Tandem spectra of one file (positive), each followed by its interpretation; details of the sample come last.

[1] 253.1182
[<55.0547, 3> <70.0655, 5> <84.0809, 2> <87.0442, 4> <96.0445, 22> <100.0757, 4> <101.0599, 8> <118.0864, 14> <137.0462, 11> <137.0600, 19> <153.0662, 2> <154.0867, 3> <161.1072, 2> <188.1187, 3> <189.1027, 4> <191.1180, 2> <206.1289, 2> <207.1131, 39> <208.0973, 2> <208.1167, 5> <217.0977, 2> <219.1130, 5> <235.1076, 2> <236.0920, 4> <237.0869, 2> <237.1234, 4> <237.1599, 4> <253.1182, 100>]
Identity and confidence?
Ion C12H17N2O4+, likely [M+H]+ of C12H16N2O4; structure open. RT = 0.7 min.
Fragment ions: m/z 55.0547 C4H7+; m/z 70.0655 C4H8N+; m/z 84.0809 C5H10N+; m/z 87.0442 C4H7O2+; m/z 96.0445 C5H6NO+; m/z 100.0757 C5H10NO+; m/z 101.0599 C5H9O2+; m/z 118.0864 C5H12NO2+; m/z 137.0600 C8H9O2+; m/z 153.0662 C7H9N2O2+; m/z 154.0867 C8H12NO2+; m/z 161.1072 C10H13N2+; m/z 189.1027 C11H13N2O+; m/z 191.1180 C11H15N2O+; m/z 207.1131 C11H15N2O2+; m/z 208.0973 C11H14NO3+; m/z 217.0977 C12H13N2O2+; m/z 235.1076 C12H15N2O3+; m/z 236.0920 C12H14NO4+; m/z 237.0869 C11H13N2O4+; m/z 253.1182 C12H17N2O4+ (precursor)

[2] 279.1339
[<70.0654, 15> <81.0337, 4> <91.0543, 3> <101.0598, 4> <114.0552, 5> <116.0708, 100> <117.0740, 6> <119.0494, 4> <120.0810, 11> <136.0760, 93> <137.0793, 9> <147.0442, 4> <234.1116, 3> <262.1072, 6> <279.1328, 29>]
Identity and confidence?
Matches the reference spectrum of tyrosyl-proline. Formula C14H18N2O4, ion [M+H]+, structure NC(Cc1ccc(O)cc1)C(=O)N1CCCC1C(=O)O. Class: Carboxylic acids and derivatives. RT = 0.7 min.
Fragment ions: m/z 70.0654 C4H8N+ pyrrolinium (proline/pyrrolidine immonium); m/z 91.0543 C7H7+ benzyl/tropylium; m/z 114.0552 C5H8NO2+; m/z 116.0708 C5H10NO2+; m/z 119.0494 C8H7O+; m/z 120.0810 C8H10N+ phenylalanine immonium; m/z 136.0760 C8H10NO+ tyrosine immonium; m/z 147.0442 C9H7O2+; m/z 262.1072 C14H16NO4+; m/z 279.1328 C14H19N2O4+ (precursor)

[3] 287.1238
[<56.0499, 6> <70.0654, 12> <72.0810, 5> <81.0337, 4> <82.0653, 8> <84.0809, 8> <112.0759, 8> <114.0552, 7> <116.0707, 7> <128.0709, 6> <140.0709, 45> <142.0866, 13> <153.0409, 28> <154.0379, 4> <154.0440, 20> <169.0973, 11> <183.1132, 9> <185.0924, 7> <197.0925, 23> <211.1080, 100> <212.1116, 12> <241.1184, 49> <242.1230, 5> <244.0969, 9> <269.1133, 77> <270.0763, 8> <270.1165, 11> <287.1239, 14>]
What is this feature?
Ion C12H19N2O6+, likely [M+H]+ of C12H18N2O6; structure open. RT = 0.4 min.
Fragment ions: m/z 56.0499 C3H6N+; m/z 70.0654 C4H8N+; m/z 72.0810 C4H10N+; m/z 81.0337 C5H5O+; m/z 82.0653 C5H8N+; m/z 84.0809 C5H10N+; m/z 112.0759 C6H10NO+; m/z 114.0552 C5H8NO2+; m/z 116.0707 C5H10NO2+; m/z 128.0709 C6H10NO2+; m/z 140.0709 C7H10NO2+; m/z 142.0866 C7H12NO2+; m/z 169.0973 C8H13N2O2+; m/z 183.1132 C9H15N2O2+; m/z 185.0924 C8H13N2O3+; m/z 197.0925 C9H13N2O3+; m/z 211.1080 C10H15N2O3+; m/z 241.1184 C11H17N2O4+; m/z 269.1133 C12H17N2O5+; m/z 287.1239 C12H19N2O6+ (precursor)

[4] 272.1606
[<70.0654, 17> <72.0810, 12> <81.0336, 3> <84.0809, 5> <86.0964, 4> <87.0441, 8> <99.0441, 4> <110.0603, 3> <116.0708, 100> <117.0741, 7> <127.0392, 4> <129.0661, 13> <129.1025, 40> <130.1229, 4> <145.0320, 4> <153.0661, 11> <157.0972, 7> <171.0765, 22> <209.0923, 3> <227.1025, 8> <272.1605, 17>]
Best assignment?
Ion C12H22N3O4+, likely [M+H]+ of C12H21N3O4; structure open. Class: Carboxylic acids and derivatives. RT = 0.7 min.
Possible structures for C12H21N3O4 [M+H]+ (probability): Gly-Val-Pro, CC(C)C(NC(=O)CN)C(=O)N1CCCC1C(=O)O 13%; CCC(C)C(NC(N)=O)C(=O)N1CCCC1C(=O)O (in silico) 4%; something else 83%
Fragment ions: m/z 70.0654 C4H8N+; m/z 72.0810 C4H10N+; m/z 84.0809 C5H10N+; m/z 87.0441 C4H7O2+; m/z 116.0708 C5H10NO2+; m/z 129.0661 C5H9N2O2+; m/z 129.1025 C6H13N2O+; m/z 153.0661 C7H9N2O2+; m/z 157.0972 C7H13N2O2+; m/z 171.0765 C7H11N2O3+; m/z 227.1025 C10H15N2O4+; m/z 272.1605 C12H22N3O4+ (precursor)

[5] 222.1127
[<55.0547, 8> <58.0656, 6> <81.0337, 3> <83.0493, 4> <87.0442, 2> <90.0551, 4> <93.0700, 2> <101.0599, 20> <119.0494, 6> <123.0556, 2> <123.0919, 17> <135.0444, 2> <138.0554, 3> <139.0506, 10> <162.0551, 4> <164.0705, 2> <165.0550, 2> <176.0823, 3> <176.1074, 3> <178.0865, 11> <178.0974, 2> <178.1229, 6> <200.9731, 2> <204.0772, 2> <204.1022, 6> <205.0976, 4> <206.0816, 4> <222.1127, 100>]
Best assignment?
Ion formula C12H16NO3+; adduct and structure open. RT = 0.6 min.
Fragment ions: m/z 55.0547 C4H7+; m/z 58.0656 C3H8N+; m/z 81.0337 C5H5O+; m/z 83.0493 C5H7O+; m/z 87.0442 C4H7O2+; m/z 90.0551 C3H8NO2+; m/z 93.0700 C7H9+; m/z 101.0599 C5H9O2+; m/z 119.0494 C8H7O+; m/z 135.0444 C8H7O2+; m/z 138.0554 C7H8NO2+; m/z 162.0551 C9H8NO2+; m/z 164.0705 C9H10NO2+; m/z 165.0550 C9H9O3+; m/z 176.1074 C11H14NO+; m/z 178.0865 C10H12NO2+; m/z 178.1229 C11H16NO+; m/z 204.1022 C12H14NO2+; m/z 206.0816 C11H12NO3+; m/z 222.1127 C12H16NO3+ (precursor)

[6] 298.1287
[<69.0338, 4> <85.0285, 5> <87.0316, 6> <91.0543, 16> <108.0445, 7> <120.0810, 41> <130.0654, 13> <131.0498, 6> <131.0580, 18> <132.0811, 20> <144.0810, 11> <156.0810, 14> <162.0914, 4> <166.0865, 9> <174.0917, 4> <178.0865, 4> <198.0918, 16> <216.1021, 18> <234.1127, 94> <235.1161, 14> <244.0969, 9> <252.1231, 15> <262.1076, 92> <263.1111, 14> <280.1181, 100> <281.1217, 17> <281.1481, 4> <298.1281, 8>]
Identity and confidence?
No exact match. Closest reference: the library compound, O=CC(NC(Cc1ccccc1)C(=O)O)C(O)C(O)C(O)CO ([M+H]+ 328.1391), shifted by -30.0106 (-CH2O). Likely C14H19NO6, observed as [M+H]+. Treat the relationship as a lead only. RT = 0.6 min.
Fragment ions: m/z 69.0338 C4H5O+; m/z 85.0285 C4H5O2+; m/z 91.0543 C7H7+; m/z 120.0810 C8H10N+; m/z 130.0654 C9H8N+; m/z 131.0498 C9H7O+; m/z 132.0811 C9H10N+; m/z 144.0810 C10H10N+; m/z 156.0810 C11H10N+; m/z 162.0914 C10H12NO+; m/z 166.0865 C9H12NO2+; m/z 174.0917 C11H12NO+; m/z 178.0865 C10H12NO2+; m/z 198.0918 C13H12NO+; m/z 216.1021 C13H14NO2+; m/z 234.1127 C13H16NO3+; m/z 244.0969 C14H14NO3+; m/z 252.1231 C13H18NO4+; m/z 262.1076 C14H16NO4+; m/z 280.1181 C14H18NO5+; m/z 298.1281 C14H20NO6+ (precursor)

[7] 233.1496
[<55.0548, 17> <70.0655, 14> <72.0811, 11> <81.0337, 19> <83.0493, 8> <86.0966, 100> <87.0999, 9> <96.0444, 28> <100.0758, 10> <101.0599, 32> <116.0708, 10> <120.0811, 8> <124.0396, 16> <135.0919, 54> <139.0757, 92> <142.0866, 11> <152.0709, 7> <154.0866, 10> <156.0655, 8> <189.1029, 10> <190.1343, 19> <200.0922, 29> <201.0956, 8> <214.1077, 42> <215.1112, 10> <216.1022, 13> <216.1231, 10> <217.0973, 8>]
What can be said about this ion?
Ion C10H21N2O4+, likely [M+NH4]+ of C10H17NO4; structure open. RT = 0.5 min.
Fragment ions: m/z 55.0548 C4H7+; m/z 70.0655 C4H8N+; m/z 72.0811 C4H10N+; m/z 81.0337 C5H5O+; m/z 83.0493 C5H7O+; m/z 86.0966 C5H12N+; m/z 96.0444 C5H6NO+; m/z 100.0758 C5H10NO+; m/z 101.0599 C5H9O2+; m/z 116.0708 C5H10NO2+; m/z 120.0811 C8H10N+; m/z 124.0396 C6H6NO2+; m/z 135.0919 C8H11N2+; m/z 139.0757 C8H11O2+; m/z 142.0866 C7H12NO2+; m/z 152.0709 C8H10NO2+; m/z 154.0866 C8H12NO2+; m/z 156.0655 C7H10NO3+; m/z 216.1231 C10H18NO4+

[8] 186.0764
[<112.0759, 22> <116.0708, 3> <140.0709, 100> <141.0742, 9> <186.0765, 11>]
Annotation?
Ion formula C8H12NO4+; adduct and structure open. RT = 0.4 min.
Possible structures for C8H11NO4 [M+H]+ (probability): 1-(2-oxopropanoyl)pyrrolidine-2-carboxylic acid, CC(=O)C(=O)N1CCCC1C(=O)O 23%; something else 77%
Fragment ions: m/z 112.0759 C6H10NO+; m/z 140.0709 C7H10NO2+; m/z 186.0765 C8H12NO4+ (precursor)

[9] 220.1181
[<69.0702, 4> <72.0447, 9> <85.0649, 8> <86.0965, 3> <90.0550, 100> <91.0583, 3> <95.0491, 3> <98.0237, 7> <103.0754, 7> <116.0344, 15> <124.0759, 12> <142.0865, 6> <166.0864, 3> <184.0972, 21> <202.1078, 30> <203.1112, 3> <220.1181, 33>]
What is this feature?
Neutral formula C9H17NO5 ([M+H]+); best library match pantothenic acid, SMILES CC(C)(CO)C(O)C(=O)NCCC(=O)O. Compound class: Organic oxygen compounds / Organooxygen compounds. RT = 0.6 min.
Fragment ions: m/z 69.0702 C5H9+; m/z 72.0447 C3H6NO+; m/z 85.0649 C5H9O+; m/z 86.0965 C5H12N+; m/z 90.0550 C3H8NO2+; m/z 95.0491 C6H7O+; m/z 98.0237 C4H4NO2+; m/z 103.0754 C5H11O2+; m/z 116.0344 C4H6NO3+; m/z 124.0759 C7H10NO+; m/z 142.0865 C7H12NO2+; m/z 166.0864 C9H12NO2+; m/z 184.0972 C9H14NO3+; m/z 202.1078 C9H16NO4+; m/z 220.1181 C9H18NO5+ (precursor)

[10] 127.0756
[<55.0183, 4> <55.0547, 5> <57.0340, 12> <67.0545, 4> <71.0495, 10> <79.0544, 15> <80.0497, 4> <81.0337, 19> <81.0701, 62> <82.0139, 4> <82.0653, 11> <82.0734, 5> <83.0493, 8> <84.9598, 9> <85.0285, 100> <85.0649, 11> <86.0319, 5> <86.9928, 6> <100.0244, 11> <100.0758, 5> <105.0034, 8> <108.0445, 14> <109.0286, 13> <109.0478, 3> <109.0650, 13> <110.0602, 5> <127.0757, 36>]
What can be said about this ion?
Ion formula C7H11O2+; adduct and structure open. RT = 0.7 min.
Fragment ions: m/z 55.0547 C4H7+; m/z 57.0340 C3H5O+; m/z 71.0495 C4H7O+; m/z 79.0544 C6H7+; m/z 81.0337 C5H5O+; m/z 81.0701 C6H9+; m/z 83.0493 C5H7O+; m/z 85.0285 C4H5O2+; m/z 85.0649 C5H9O+; m/z 109.0650 C7H9O+; m/z 127.0757 C7H11O2+ (precursor)

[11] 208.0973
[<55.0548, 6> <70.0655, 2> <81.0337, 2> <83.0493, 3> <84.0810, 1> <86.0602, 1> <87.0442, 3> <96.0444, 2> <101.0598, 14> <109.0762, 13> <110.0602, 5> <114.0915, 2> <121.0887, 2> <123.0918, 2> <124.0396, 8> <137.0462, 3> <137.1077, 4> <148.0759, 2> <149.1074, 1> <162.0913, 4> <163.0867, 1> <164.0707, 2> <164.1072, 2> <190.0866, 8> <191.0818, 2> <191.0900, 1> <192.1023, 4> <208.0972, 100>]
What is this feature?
Ion formula C11H14NO3+; adduct and structure open. RT = 0.4 min.
Fragment ions: m/z 55.0548 C4H7+; m/z 70.0655 C4H8N+; m/z 81.0337 C5H5O+; m/z 83.0493 C5H7O+; m/z 84.0810 C5H10N+; m/z 86.0602 C4H8NO+; m/z 87.0442 C4H7O2+; m/z 96.0444 C5H6NO+; m/z 101.0598 C5H9O2+; m/z 110.0602 C6H8NO+; m/z 121.0887 C8H11N+•; m/z 124.0396 C6H6NO2+; m/z 148.0759 C9H10NO+; m/z 162.0913 C10H12NO+; m/z 164.0707 C9H10NO2+; m/z 164.1072 C10H14NO+; m/z 190.0866 C11H12NO2+; m/z 208.0972 C11H14NO3+ (precursor)

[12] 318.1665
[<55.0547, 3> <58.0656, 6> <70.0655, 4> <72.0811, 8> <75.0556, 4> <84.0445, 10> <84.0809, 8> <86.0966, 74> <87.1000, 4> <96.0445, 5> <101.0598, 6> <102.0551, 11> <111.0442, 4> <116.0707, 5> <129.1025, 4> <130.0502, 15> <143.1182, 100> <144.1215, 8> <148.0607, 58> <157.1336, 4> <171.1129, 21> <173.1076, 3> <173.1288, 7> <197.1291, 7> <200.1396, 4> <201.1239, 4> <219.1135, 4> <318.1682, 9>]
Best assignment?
Ion C13H24N3O6+, likely [M+H]+ of C13H23N3O6; structure open. RT = 0.6 min.
Fragment ions: m/z 58.0656 C3H8N+; m/z 70.0655 C4H8N+; m/z 72.0811 C4H10N+; m/z 84.0445 C4H6NO+; m/z 84.0809 C5H10N+; m/z 86.0966 C5H12N+; m/z 96.0445 C5H6NO+; m/z 101.0598 C5H9O2+; m/z 102.0551 C4H8NO2+; m/z 116.0707 C5H10NO2+; m/z 129.1025 C6H13N2O+; m/z 130.0502 C5H8NO3+; m/z 143.1182 C7H15N2O+; m/z 148.0607 C5H10NO4+; m/z 157.1336 C8H17N2O+; m/z 171.1129 C8H15N2O2+; m/z 173.1288 C8H17N2O2+; m/z 197.1291 C10H17N2O2+; m/z 201.1239 C9H17N2O3+; m/z 318.1682 C13H24N3O6+ (precursor)

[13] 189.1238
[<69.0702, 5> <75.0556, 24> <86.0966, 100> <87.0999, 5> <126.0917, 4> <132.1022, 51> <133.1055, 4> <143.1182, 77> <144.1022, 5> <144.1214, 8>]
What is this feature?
Ion C8H17N2O3+, likely [M+H]+ of C8H16N2O3; structure open. Class: Carboxylic acids and derivatives. RT = 0.6 min.
Possible structures for C8H16N2O3 [M+H]+ (probability): Gly-Ile, CCC(C)C(NC(=O)CN)C(=O)O 15%; Gly-Leu, CC(C)CC(NC(=O)CN)C(=O)O 12%; something else 73%
Fragment ions: m/z 69.0702 C5H9+; m/z 75.0556 C2H7N2O+; m/z 86.0966 C5H12N+; m/z 132.1022 C6H14NO2+; m/z 143.1182 C7H15N2O+; m/z 144.1022 C7H14NO2+

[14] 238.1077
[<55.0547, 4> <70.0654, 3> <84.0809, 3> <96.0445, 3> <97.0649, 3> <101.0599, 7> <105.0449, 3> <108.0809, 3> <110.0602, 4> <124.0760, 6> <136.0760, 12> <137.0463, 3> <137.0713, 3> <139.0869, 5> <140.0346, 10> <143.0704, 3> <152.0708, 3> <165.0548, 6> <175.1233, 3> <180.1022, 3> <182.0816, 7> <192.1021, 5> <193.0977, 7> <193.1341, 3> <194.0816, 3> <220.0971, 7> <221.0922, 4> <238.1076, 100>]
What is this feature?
Ion formula C12H16NO4+; adduct and structure open. RT = 0.4 min.
Fragment ions: m/z 55.0547 C4H7+; m/z 70.0654 C4H8N+; m/z 84.0809 C5H10N+; m/z 96.0445 C5H6NO+; m/z 97.0649 C6H9O+; m/z 101.0599 C5H9O2+; m/z 108.0809 C7H10N+; m/z 110.0602 C6H8NO+; m/z 124.0760 C7H10NO+; m/z 136.0760 C8H10NO+; m/z 140.0346 C6H6NO3+; m/z 143.0704 C7H11O3+; m/z 152.0708 C8H10NO2+; m/z 165.0548 C9H9O3+; m/z 180.1022 C10H14NO2+; m/z 182.0816 C9H12NO3+; m/z 192.1021 C11H14NO2+; m/z 194.0816 C10H12NO3+; m/z 220.0971 C12H14NO3+; m/z 238.1076 C12H16NO4+ (precursor)

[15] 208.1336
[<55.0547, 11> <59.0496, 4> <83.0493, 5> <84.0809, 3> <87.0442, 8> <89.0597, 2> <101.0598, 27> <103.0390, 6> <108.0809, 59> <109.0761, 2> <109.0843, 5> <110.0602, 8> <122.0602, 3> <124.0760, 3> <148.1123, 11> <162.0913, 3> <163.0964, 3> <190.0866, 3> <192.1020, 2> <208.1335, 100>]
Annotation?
Ion formula C12H18NO2+; adduct and structure open. RT = 0.6 min.
Fragment ions: m/z 55.0547 C4H7+; m/z 59.0496 C3H7O+; m/z 83.0493 C5H7O+; m/z 84.0809 C5H10N+; m/z 87.0442 C4H7O2+; m/z 101.0598 C5H9O2+; m/z 108.0809 C7H10N+; m/z 110.0602 C6H8NO+; m/z 122.0602 C7H8NO+; m/z 124.0760 C7H10NO+; m/z 148.1123 C10H14N+; m/z 162.0913 C10H12NO+; m/z 208.1335 C12H18NO2+ (precursor)

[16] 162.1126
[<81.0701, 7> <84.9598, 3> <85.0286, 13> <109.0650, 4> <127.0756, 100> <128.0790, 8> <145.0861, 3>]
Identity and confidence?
Ion C7H16NO3+, likely [M+NH4]+ of C7H12O3; structure open. RT = 0.7 min.
Fragment ions: m/z 81.0701 C6H9+; m/z 85.0286 C4H5O2+; m/z 127.0756 C7H11O2+

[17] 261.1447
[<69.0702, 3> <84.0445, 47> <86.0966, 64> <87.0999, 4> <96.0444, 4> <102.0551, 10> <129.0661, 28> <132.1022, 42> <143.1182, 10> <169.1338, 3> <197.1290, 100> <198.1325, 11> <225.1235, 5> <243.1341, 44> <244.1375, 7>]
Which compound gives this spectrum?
Ion C11H21N2O5+, likely [M+H]+ of C11H20N2O5; structure open. Class: Carboxylic acids and derivatives. RT = 0.6 min.
Possible structures for C11H20N2O5 [M+H]+ (probability): glutamylisoleucine, CCC(C)C(NC(=O)C(N)CCC(=O)O)C(=O)O 43%; Glu-Leu, CC(C)CC(NC(=O)C(N)CCC(=O)O)C(=O)O 3%; gamma-Glu-Ile, CCC(C)C(NC(=O)CCC(N)C(=O)O)C(=O)O 3%; something else 51%
Fragment ions: m/z 84.0445 C4H6NO+; m/z 86.0966 C5H12N+; m/z 102.0551 C4H8NO2+; m/z 129.0661 C5H9N2O2+; m/z 132.1022 C6H14NO2+; m/z 143.1182 C7H15N2O+; m/z 197.1290 C10H17N2O2+; m/z 225.1235 C11H17N2O3+; m/z 243.1341 C11H19N2O4+

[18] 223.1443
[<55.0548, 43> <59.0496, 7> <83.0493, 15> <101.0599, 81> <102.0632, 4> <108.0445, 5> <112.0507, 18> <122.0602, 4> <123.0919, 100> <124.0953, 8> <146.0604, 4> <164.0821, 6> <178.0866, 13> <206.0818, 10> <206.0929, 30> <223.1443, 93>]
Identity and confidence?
Ion formula C12H19N2O2+; adduct and structure open. RT = 0.5 min.
Fragment ions: m/z 55.0548 C4H7+; m/z 59.0496 C3H7O+; m/z 83.0493 C5H7O+; m/z 101.0599 C5H9O2+; m/z 108.0445 C6H6NO+; m/z 123.0919 C7H11N2+; m/z 178.0866 C10H12NO2+; m/z 223.1443 C12H19N2O2+ (precursor)

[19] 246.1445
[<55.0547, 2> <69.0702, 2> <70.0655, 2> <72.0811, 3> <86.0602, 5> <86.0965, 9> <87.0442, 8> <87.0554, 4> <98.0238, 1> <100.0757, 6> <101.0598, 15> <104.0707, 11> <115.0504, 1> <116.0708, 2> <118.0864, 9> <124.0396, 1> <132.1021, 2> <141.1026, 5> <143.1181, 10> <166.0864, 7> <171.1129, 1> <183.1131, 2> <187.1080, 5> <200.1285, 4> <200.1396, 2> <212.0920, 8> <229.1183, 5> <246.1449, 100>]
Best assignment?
Ion C10H20N3O4+, likely [M+H]+ of C10H19N3O4; structure open. Class: Carboxylic acids and derivatives. RT = 0.6 min.
Possible structures for C10H19N3O4 [M+H]+ (probability): Asparaginyl-Isoleucine, CCC(C)C(NC(=O)C(N)CC(N)=O)C(=O)O 6%; Asn-Leu, CC(C)CC(NC(=O)C(N)CC(N)=O)C(=O)O 5%; something else 89%
Fragment ions: m/z 55.0547 C4H7+; m/z 69.0702 C5H9+; m/z 70.0655 C4H8N+; m/z 72.0811 C4H10N+; m/z 86.0602 C4H8NO+; m/z 86.0965 C5H12N+; m/z 87.0442 C4H7O2+; m/z 87.0554 C3H7N2O+; m/z 98.0238 C4H4NO2+; m/z 100.0757 C5H10NO+; m/z 101.0598 C5H9O2+; m/z 104.0707 C4H10NO2+; m/z 115.0504 C4H7N2O2+; m/z 116.0708 C5H10NO2+; m/z 118.0864 C5H12NO2+; m/z 124.0396 C6H6NO2+; m/z 132.1021 C6H14NO2+; m/z 141.1026 C7H13N2O+; m/z 143.1181 C7H15N2O+; m/z 166.0864 C9H12NO2+; m/z 171.1129 C8H15N2O2+; m/z 183.1131 C9H15N2O2+; m/z 187.1080 C8H15N2O3+; m/z 200.1396 C9H18N3O2+; m/z 229.1183 C10H17N2O4+; m/z 246.1449 C10H20N3O4+ (precursor)

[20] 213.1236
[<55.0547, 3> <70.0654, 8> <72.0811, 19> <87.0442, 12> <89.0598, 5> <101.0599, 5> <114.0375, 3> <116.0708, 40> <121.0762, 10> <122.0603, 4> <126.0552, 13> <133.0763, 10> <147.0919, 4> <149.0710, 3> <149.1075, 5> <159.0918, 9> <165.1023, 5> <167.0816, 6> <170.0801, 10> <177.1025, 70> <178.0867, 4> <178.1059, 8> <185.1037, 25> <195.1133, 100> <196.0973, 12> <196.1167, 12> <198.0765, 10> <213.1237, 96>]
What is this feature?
Ion C10H17N2O3+, likely [M+H]+ of C10H16N2O3; structure open. RT = 0.5 min.
Possible structures for C10H16N2O3 [M+H]+ (probability): OCCc1cnc(CCO)c(CCO)n1 (in silico) 16%; something else 84%
Fragment ions: m/z 70.0654 C4H8N+; m/z 72.0811 C4H10N+; m/z 87.0442 C4H7O2+; m/z 89.0598 C4H9O2+; m/z 101.0599 C5H9O2+; m/z 116.0708 C5H10NO2+; m/z 121.0762 C7H9N2+; m/z 126.0552 C6H8NO2+; m/z 133.0763 C8H9N2+; m/z 147.0919 C9H11N2+; m/z 149.1075 C9H13N2+; m/z 159.0918 C10H11N2+; m/z 165.1023 C9H13N2O+; m/z 167.0816 C8H11N2O2+; m/z 177.1025 C10H13N2O+; m/z 195.1133 C10H15N2O2+; m/z 196.0973 C10H14NO3+; m/z 213.1237 C10H17N2O3+ (precursor)

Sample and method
Organism or sample type: Homo sapiens
Acquired on: Q Exactive
Study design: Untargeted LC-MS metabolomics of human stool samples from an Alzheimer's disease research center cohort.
Sample metadata: material: stool
Project: U19 Stanford ADRC Samples
